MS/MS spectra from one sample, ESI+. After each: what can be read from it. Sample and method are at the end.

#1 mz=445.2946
85.065/13 C5H9O+
107.085/11 C8H11+
113.060/13 C6H9O2+
143.085/7 C11H11+
161.096/8 C11H13O+
191.107/20 C12H15O2+
225.164/9 C17H21+
267.174/12 C19H23O+
285.185/100 C19H25O2+
286.188/13
369.242/14 C24H33O3+ (C3H8O2 lost)
427.284/37 C27H39O4+ (H2O lost)
428.287/7
445.294/10 precursor
Call: Ion formula C27H41O5+; adduct and structure open. Class: Steroids and steroid derivatives. RT = 381 s

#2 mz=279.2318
67.054/68 C5H7+
69.070/10 C5H9+
81.070/100 C6H9+
93.070/9 C7H9+
95.085/92 C7H11+
107.086/10 C8H11+
109.101/56 C8H13+
121.101/10 C9H13+
123.117/37 C9H15+
135.117/9 C10H15+
137.132/18 C10H17+
149.023/11
173.132/10
279.231/48 precursor
Call: Ion formula C18H31O2+; adduct and structure open. Class: Fatty Acyls. RT = 386 s

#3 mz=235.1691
57.070/12 C4H9+
157.101/1 C12H13+ (C3H10O2 lost)
159.117/1 C12H15+ (C3H8O2 lost)
161.096/1 C11H13O+ (C4H10O lost)
175.075/2
175.112/1 C12H15O+ (C3H8O lost)
179.107/19 C11H15O2+ (C4H8 lost)
180.110/1
189.091/2
189.127/1 C13H17O+ (C2H6O lost)
191.070/2
203.106/1
217.086/6
235.169/100 precursor
Call: C15H23O2+; most likely C15H22O2 as [M+H]+. No structure assigned. RT = 398 s.
Structure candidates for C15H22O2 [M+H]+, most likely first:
  0.38 3,5-Ditert-butyl-4-hydroxybenzaldehyde, CC(C)(C)c1cc(C=O)cc(C(C)(C)C)c1O
  0.19 3,5-Di-tert-butylsalicylaldehyde, CC(C)(C)c1cc(C=O)c(O)c(C(C)(C)C)c1
  0.04 3,5-Di-tert-butylbenzoic acid, CC(C)(C)c1cc(C(=O)O)cc(C(C)(C)C)c1
  0.39 none of these

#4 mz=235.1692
57.070/14 C4H9+
157.101/3 C12H13+ (C3H10O2 lost)
159.117/3 C12H15+ (C3H8O2 lost)
161.096/4 C11H13O+ (C4H10O lost)
163.148/2 C12H19+ (C3H4O2 lost)
175.075/5
175.112/4 C12H15O+ (C3H8O lost)
179.107/20 C11H15O2+ (C4H8 lost)
185.060/3
189.091/5
189.127/3 C13H17O+ (C2H6O lost)
191.070/5
217.086/16
235.169/100 precursor
Call: C15H23O2+; most likely C15H22O2 as [M+H]+. No structure assigned. RT = 409 s.
Structure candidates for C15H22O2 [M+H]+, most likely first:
  0.38 3,5-Ditert-butyl-4-hydroxybenzaldehyde, CC(C)(C)c1cc(C=O)cc(C(C)(C)C)c1O
  0.19 3,5-Di-tert-butylsalicylaldehyde, CC(C)(C)c1cc(C=O)c(O)c(C(C)(C)C)c1
  0.04 3,5-Di-tert-butylbenzoic acid, CC(C)(C)c1cc(C(=O)O)cc(C(C)(C)C)c1
  0.39 none of these

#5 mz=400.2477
81.070/12 C6H9+
84.044/13 C4H6NO+
95.085/9 C7H11+
105.070/21 C8H9+
107.085/18 C8H11+
145.101/29 C11H13+
159.117/14 C12H15+
178.086/16 C10H12NO2+
188.055/12
196.097/39 C10H14NO3+
201.164/100 C15H21+
202.167/10
382.237/20 C24H32NO3+ (H2O lost)
400.248/38 precursor
Call: Formula C24H33NO4, ion [M+H]+. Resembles Altersetin (CC=CC=CC1C=CC2CC(C)CCC2C1(C)C(O)=C1C(=O)C(C(C)O)N=C1O) but not peak for peak; possibly an isomer. The isomer CC=CC=CC1C=CC2CC(C)CCC2C1(C)C(=O)c1c(O)[nH]c(C(C)O)c1O fits about as well. Class: Organoheterocyclic compounds / Pyrrolines. RT = 389 s

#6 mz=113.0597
53.002/2
67.054/3 C5H7+ (CH2O2 lost)
68.050/4
69.034/63 C4H5O+ (C2H4O lost)
69.070/4 C5H9+ (CO2 lost)
70.029/4
70.065/2
71.049/2
79.054/5
95.049/2
96.008/3
96.081/5
97.065/2
113.060/100 precursor
Call: Ion formula C6H9O2+; adduct and structure open. RT = 407 s.
Structure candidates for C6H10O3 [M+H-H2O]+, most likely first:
  0.39 (Hydroxyethyl)methacrylate, C=C(C)C(=O)OCCO
  0.61 none of these

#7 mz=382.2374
81.070/9 C6H9+
98.024/8 C4H4NO2+
178.086/5 C10H12NO2+
199.148/9 C15H19+
239.179/14 C18H23+
258.148/5 C16H20NO2+
270.149/8 C17H20NO2+
281.190/7 C20H25O+
296.164/9 C19H22NO2+ (C5H10O lost)
302.175/11 C18H24NO3+ (C6H8 lost)
314.175/19 C19H24NO3+ (C5H8 lost)
338.211/14 C22H28NO2+ (C2H4O lost)
340.191/9 C21H26NO3+ (C3H6 lost)
382.237/100 precursor
Call: Ion formula C24H32NO3+; adduct and structure open. RT = 394 s.
Structure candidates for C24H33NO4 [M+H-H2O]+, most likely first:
  0.30 Altersetin, CC=CC=CC1C=CC2CC(C)CCC2C1(C)C(O)=C1C(=O)NC(C(C)O)C1=O
  0.70 none of these

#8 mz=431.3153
85.065/7
109.101/7 C8H13+
113.060/7
121.101/10 C9H13+
147.117/9 C11H15+
157.101/14 C12H13+
159.117/8 C12H15+
253.195/50 C19H25+
254.198/6
271.205/100 C19H27O+
272.209/12
355.262/9
413.304/33
431.314/16 precursor
Call: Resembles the [M+H]+ spectrum of diosgenin (CC1CCC2(OC1)OC1CC3C4CC=C5CC(O)CCC5(C)C4CCC3(C)C1C2C, m/z 415.3207); the precursor differs by +O. So [M+H]+ of C27H42O4. The link is tentative. RT = 376 s

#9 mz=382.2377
81.070/12 C6H9+
98.024/10 C4H4NO2+
178.086/7 C10H12NO2+
199.148/9 C15H19+
239.179/16 C18H23+
258.149/7 C16H20NO2+
270.149/10 C17H20NO2+
281.190/7 C20H25O+
296.164/11 C19H22NO2+ (C5H10O lost)
302.175/11 C18H24NO3+ (C6H8 lost)
314.175/22 C19H24NO3+ (C5H8 lost)
338.211/17 C22H28NO2+ (C2H4O lost)
340.190/9 C21H26NO3+ (C3H6 lost)
382.237/100 precursor
Call: Ion formula C24H32NO3+; adduct and structure open. RT = 407 s

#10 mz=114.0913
55.054/1 C4H7+ (C2H5NO lost)
67.054/1 C5H7+ (CH5NO lost)
68.050/2 C4H6N+ (C2H6O lost)
69.034/12 C4H5O+ (C2H7N lost)
69.070/5 C5H9+ (CH3NO lost)
70.037/2
70.065/1 C4H8N+ (C2H4O lost)
71.049/1 C4H7O+ (C2H5N lost)
72.081/2 C4H10N+ (C2H2O lost)
79.054/4 C6H7+ (H2O + NH3 lost)
86.060/1 C4H8NO+ (C2H4 lost)
96.081/4 C6H10N+ (H2O lost)
97.065/2 C6H9O+ (NH3 lost)
114.091/100 precursor
Call: Ion formula C6H12NO+; adduct and structure open. RT = 387 s

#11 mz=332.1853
81.070/15 C6H9+
84.044/15 C4H6NO+
102.055/22 C4H8NO2+
107.085/15 C8H11+
133.101/15 C10H13+
147.117/15 C11H15+
152.034/41 C7H6NO3+
163.148/82 C12H19+
170.045/27 C7H8NO4+
188.055/78
195.102/46 C11H15O3+
304.190/47 C18H26NO3+ (CO lost)
314.175/16 C19H24NO3+ (H2O lost)
332.185/100 precursor
Call: Ion formula C19H26NO4+; adduct and structure open. RT = 412 s

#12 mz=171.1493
57.070/6 C4H9+
72.044/35 C3H6NO+ (C6H13N lost)
83.085/10 C6H11+ (C3H8N2O lost)
84.044/9 C4H6NO+ (C5H13N lost)
89.071/64 C3H9N2O+ (C6H10 lost)
100.112/7 C6H14N+ (C3H5NO lost)
107.086/10 C8H11+ (CH8N2O lost)
109.101/7 C8H13+ (CH6N2O lost)
111.080/6 C7H11O+ (C2H8N2 lost)
125.060/6
130.050/15
148.977/6
153.091/9
171.149/100 precursor
Call: C9H19N2O+; most likely C9H18N2O as [M+H]+. No structure assigned. RT = 414 s.
Structure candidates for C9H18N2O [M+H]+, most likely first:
  0.14 3-Cyclohexyl-1,1-dimethylurea, CN(C)C(=O)NC1CCCCC1
  0.86 none of these

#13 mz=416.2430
58.065/9 C3H8N+
69.070/8 C5H9+
119.086/100 C9H11+
120.089/21
121.101/6 C9H13+
147.117/6 C11H15+
157.101/10 C12H13+
159.117/15 C12H15+
253.195/24 C19H25+
254.198/6
271.206/39 C19H27O+
272.209/11
398.228/8
416.242/6 precursor
Call: Ion formula C24H34NO5+; adduct and structure open. RT = 374 s

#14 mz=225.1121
67.054/4
93.070/4
95.049/5 C6H7O+
111.044/5 C6H7O2+
119.086/6 C9H11+
123.044/53 C7H7O2+
123.080/5 C8H11O+
137.096/7 C9H13O+ (C3H4O3 lost)
147.080/7 C10H11O+ (C2H6O3 lost)
165.091/14 C10H13O2+ (C2H4O2 lost)
183.102/100 C10H15O3+ (C2H2O lost)
184.097/15
184.105/13
225.112/7 precursor
Call: C12H17O4+; most likely C12H16O4 as [M+H]+. No structure assigned. RT = 400 s

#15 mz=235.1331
57.070/60 C4H9+
123.044/4
179.106/100 C11H15O2+ (C3H4O lost)
180.110/6
217.086/5
Call: Ion formula C14H19O3+; adduct and structure open. RT = 389 s

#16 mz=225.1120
67.054/4 C5H7+
93.070/4
95.049/5 C6H7O+
111.044/5 C6H7O2+
119.085/6 C9H11+
123.044/64 C7H7O2+
123.080/5 C8H11O+
137.096/9 C9H13O+ (C3H4O3 lost)
147.080/9 C10H11O+ (C2H6O3 lost)
165.091/15 C10H13O2+ (C2H4O2 lost)
183.101/100 C10H15O3+ (C2H2O lost)
184.097/12
184.105/14
225.112/7 precursor
Call: C12H17O4+; most likely C12H16O4 as [M+H]+. No structure assigned. RT = 377 s

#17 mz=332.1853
81.070/18 C6H9+
84.044/14 C4H6NO+
102.055/21 C4H8NO2+
107.086/16 C8H11+
109.101/14 C8H13+
144.066/14 C6H10NO3+
147.117/17 C11H15+
152.034/41 C7H6NO3+
163.148/85 C12H19+
170.045/27 C7H8NO4+
188.055/77
304.191/46 C18H26NO3+ (CO lost)
314.175/17 C19H24NO3+ (H2O lost)
332.186/100 precursor
Call: Ion formula C19H26NO4+; adduct and structure open. RT = 387 s

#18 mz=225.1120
67.054/4 C5H7+
95.049/5 C6H7O+
97.028/4
111.044/4 C6H7O2+
119.085/6 C9H11+
123.044/59 C7H7O2+
123.080/5 C8H11O+
137.096/8 C9H13O+ (C3H4O3 lost)
147.080/8 C10H11O+ (C2H6O3 lost)
165.091/16 C10H13O2+ (C2H4O2 lost)
183.101/100 C10H15O3+ (C2H2O lost)
184.097/14
184.105/13
225.111/7 precursor
Call: C12H17O4+; most likely C12H16O4 as [M+H]+. No structure assigned. RT = 389 s

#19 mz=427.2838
69.071/22 C5H9+
81.070/16 C6H9+
95.085/21 C7H11+
107.085/22 C8H11+
109.101/15 C8H13+
185.132/16 C14H17+
213.127/27 C15H17O+
267.174/15 C19H23O+
285.185/69 C19H25O2+
349.252/85 C25H33O+ (C2H6O3 lost)
350.255/16
367.263/100 C25H35O2+ (C2H4O2 lost)
368.266/16
427.282/35 precursor
Call: Ion formula C27H39O4+; adduct and structure open. RT = 382 s

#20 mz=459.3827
95.085/7 C7H11+
107.085/7 C8H11+
109.101/12 C8H13+
119.086/6 C9H11+
121.101/7 C9H13+
127.112/9 C8H15O+
135.080/13 C9H11O+
135.117/6 C10H15+
147.117/7 C11H15+
173.096/25 C12H13O+
191.107/100 C12H15O2+
192.110/7
423.362/8 C30H47O+ (2 H2O lost)
441.372/6 C30H49O2+ (H2O lost)
Call: Ion formula C30H51O3+; adduct and structure open. RT = 392 s

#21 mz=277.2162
71.086/16 C5H11+
79.054/12 C6H7+
81.070/19 C6H9+
93.070/28 C7H9+
95.086/14 C7H11+
99.080/11 C6H11O+
107.086/21 C8H11+
121.101/19 C9H13+
135.117/25 C10H15+
179.107/12 C11H15O2+ (C7H14 lost)
179.143/21 C12H19O+ (C6H10O lost)
235.169/100 C15H23O2+ (C3H6 lost)
236.173/27
277.216/38 precursor
Call: Ion formula C18H29O2+; adduct and structure open. May be an in-source fragment. RT = 400 s

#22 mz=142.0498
55.018/5 C3H3O+ (C3H5NO2 lost)
67.054/4 C5H7+ (CHNO3 lost)
71.049/4 C4H7O+ (C2HNO2 lost)
81.070/4
84.081/4
96.044/5 C5H6NO+ (CH2O2 lost)
97.028/12 C5H5O2+ (CH3NO lost)
97.065/6
100.039/16 C4H6NO2+ (C2H2O lost)
115.039/16 C5H7O3+ (HCN lost)
123.044/9
124.039/6 C6H6NO2+ (H2O lost)
125.023/25 C6H5O3+ (NH3 lost)
142.050/100 precursor
Call: Ion formula C6H8NO3+; adduct and structure open. RT = 398 s

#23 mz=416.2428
58.065/65 C3H8N+
119.085/100 C9H11+
134.096/31 C9H12N+
157.101/24 C12H13+
159.117/71 C12H15+
188.055/25 C7H10NO5+
199.148/33 C15H19+
200.092/41 C9H14NO4+
217.159/23 C15H21O+
253.195/23 C19H25+
271.205/39 C19H27O+
312.170/23
398.276/24
416.238/30 precursor
Call: Best ion formula, uncertain: C24H34NO5+. RT = 385 s

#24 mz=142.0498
55.018/5 C3H3O+ (C3H5NO2 lost)
67.054/5 C5H7+ (CHNO3 lost)
81.070/5
95.049/5
96.044/5 C5H6NO+ (CH2O2 lost)
97.028/13 C5H5O2+ (CH3NO lost)
97.065/9
100.039/18 C4H6NO2+ (C2H2O lost)
100.112/5
115.039/14 C5H7O3+ (HCN lost)
123.044/12
124.039/6 C6H6NO2+ (H2O lost)
125.023/28 C6H5O3+ (NH3 lost)
142.050/100 precursor
Call: Ion formula C6H8NO3+; adduct and structure open. RT = 376 s

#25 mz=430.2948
161.132/14 C12H17+
170.117/31 C9H16NO2+
182.117/24 C10H16NO2+
196.133/8 C11H18NO2+
214.107/100 C10H16NO4+
253.195/17
269.190/8
271.205/54
340.227/11 C22H30NO2+ (C4H10O2 lost)
358.237/11 C22H32NO3+ (C4H8O lost)
394.274/19 C26H36NO2+ (2 H2O lost)
412.284/84 C26H38NO3+ (H2O lost)
413.299/25
430.296/17 precursor
Call: C26H39NO4, [M+H]+: CCC(C)c1c(O)c(C(=O)C2C3C(C)CC(C)CC3C=CC2C2(C)OC2C)c(O)n1C or an isomer (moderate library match). RT = 410 s

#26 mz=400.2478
81.070/11 C6H9+
84.044/14 C4H6NO+
105.070/23 C8H9+
107.085/17 C8H11+
145.101/29 C11H13+
152.034/10 C7H6NO3+
159.117/13 C12H15+
178.086/17 C10H12NO2+
188.055/10
196.097/38 C10H14NO3+
201.164/100 C15H21+
202.167/10
382.237/18 C24H32NO3+ (H2O lost)
400.248/39 precursor
Call: Tentative: Altersetin (C24H33NO4, [M+H]+), CC=CC=CC1C=CC2CC(C)CCC2C1(C)C(O)=C1C(=O)C(C(C)O)N=C1O, or a close isomer. Alternative with the same formula: CC=CC=CC1C=CC2CC(C)CCC2C1(C)C(=O)c1c(O)[nH]c(C(C)O)c1O. Compound class: Organoheterocyclic compounds > Pyrrolines. RT = 379 s

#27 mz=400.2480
81.070/11 C6H9+
84.044/15 C4H6NO+
105.070/21 C8H9+
107.085/19 C8H11+
145.101/30 C11H13+
152.034/11 C7H6NO3+
159.117/13 C12H15+
178.086/16 C10H12NO2+
188.055/13
196.097/39 C10H14NO3+
201.164/100 C15H21+
202.167/11
382.237/18 C24H32NO3+ (H2O lost)
400.248/36 precursor
Call: Putatively Altersetin (C24H33NO4, [M+H]+): CC=CC=CC1C=CC2CC(C)CCC2C1(C)C(O)=C1C(=O)C(C(C)O)N=C1O The spectrum does not separate it from CC=CC=CC1C=CC2CC(C)CCC2C1(C)C(=O)c1c(O)[nH]c(C(C)O)c1O. Belongs to Pyrrolines. RT = 410 s

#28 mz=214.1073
57.070/11 C4H9+
81.070/2
85.065/7 C5H9O+
86.096/7 C5H12N+
102.019/2
129.091/3
140.034/2
154.086/3
155.070/2
172.097/100 C8H14NO3+ (C2H2O lost)
173.100/5
196.097/4 C10H14NO3+ (H2O lost)
214.107/24 precursor
Call: Ion formula C10H16NO4+; adduct and structure open. RT = 382 s

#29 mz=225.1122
67.054/4
93.070/3
95.049/5 C6H7O+
111.044/5 C6H7O2+
119.085/6 C9H11+
123.044/48 C7H7O2+
123.080/4 C8H11O+
137.096/7 C9H13O+ (C3H4O3 lost)
147.080/7 C10H11O+ (C2H6O3 lost)
165.091/13 C10H13O2+ (C2H4O2 lost)
183.101/100 C10H15O3+ (C2H2O lost)
184.097/16
184.105/13
225.112/6 precursor
Call: C12H17O4+; most likely C12H16O4 as [M+H]+. No structure assigned. RT = 411 s

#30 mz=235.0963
57.070/59 C4H9+
123.044/4
157.101/4
159.117/4
161.096/4
175.075/5 C11H11O2+ (C2H4O2 lost)
175.112/4
179.107/100 C11H15O2+ (C2O2 lost)
180.110/4
189.091/6 C12H13O2+ (CH2O2 lost)
189.127/3
191.070/5 C11H11O3+ (C2H4O lost)
217.086/14 C13H13O3+ (H2O lost)
235.098/11 precursor
Call: Ion formula C13H15O4+; adduct and structure open. RT = 394 s

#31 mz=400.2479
81.070/11 C6H9+
84.044/13 C4H6NO+
105.070/21 C8H9+
107.086/17 C8H11+
119.086/9 C9H11+
145.101/26 C11H13+
159.117/12 C12H15+
178.086/14 C10H12NO2+
188.055/12
196.097/37 C10H14NO3+
201.164/100 C15H21+
202.167/10
382.237/21 C24H32NO3+ (H2O lost)
400.248/43 precursor
Call: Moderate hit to Altersetin, CC=CC=CC1C=CC2CC(C)CCC2C1(C)C(O)=C1C(=O)C(C(C)O)N=C1O; C24H33NO4 as [M+H]+. The formula is firmer than the structure. Ambiguous: CC=CC=CC1C=CC2CC(C)CCC2C1(C)C(=O)c1c(O)[nH]c(C(C)O)c1O fits too. Compound class: Pyrrolines. RT = 400 s

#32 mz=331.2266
95.049/41 C6H7O+
107.085/37 C8H11+
109.101/100 C8H13+
121.101/33 C9H13+
123.044/38 C7H7O2+
135.117/43 C10H15+
141.055/39 C7H9O3+
152.034/36
163.148/82 C12H19+
188.055/76
191.179/37 C14H23+
304.190/53
313.216/54 C21H29O2+ (H2O lost)
331.227/57 precursor
Call: Ion formula C21H31O3+; adduct and structure open. RT = 407 s

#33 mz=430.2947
161.132/13 C12H17+
163.148/8 C12H19+
170.117/31 C9H16NO2+ (piece *c1c(O)c(C(C)CC)n(C)c1O)
182.118/11 C10H16NO2+
214.107/100 C10H16NO4+
271.205/10
316.226/8 C20H30NO2+
340.226/13 C22H30NO2+ (C4H10O2 lost)
358.237/13 C22H32NO3+ (piece *C1C=CC2CC(C)CC(C)C2C1C(=O)c1c(O)c(C(C)CC)n(C)c1O)
388.284/7 C24H38NO3+ (C2H2O lost)
394.273/12 C26H36NO2+ (2 H2O lost)
412.284/88 C26H38NO3+ (H2O lost)
413.288/16
430.296/14 precursor
Call: Level 2: C26H39NO4 | [M+H]+ | CC1CC(C)C2C(C=CC(C3(C)OC3C)C2C(=O)c2c(O)c(C(C)CC)n(C)c2O)C1 No standard was run, so an isomer is possible. RT = 384 s

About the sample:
Organism: Alternaria
Instrument: Q Exactive
Time: 3 weeks
Method: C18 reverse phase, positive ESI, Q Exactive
Extract: ethyl acetate
Material: fungal culture extract
Title: Chemical and Genetic Fungal Diversity
Keywords: LCMS, ALTERNARIA
Accession: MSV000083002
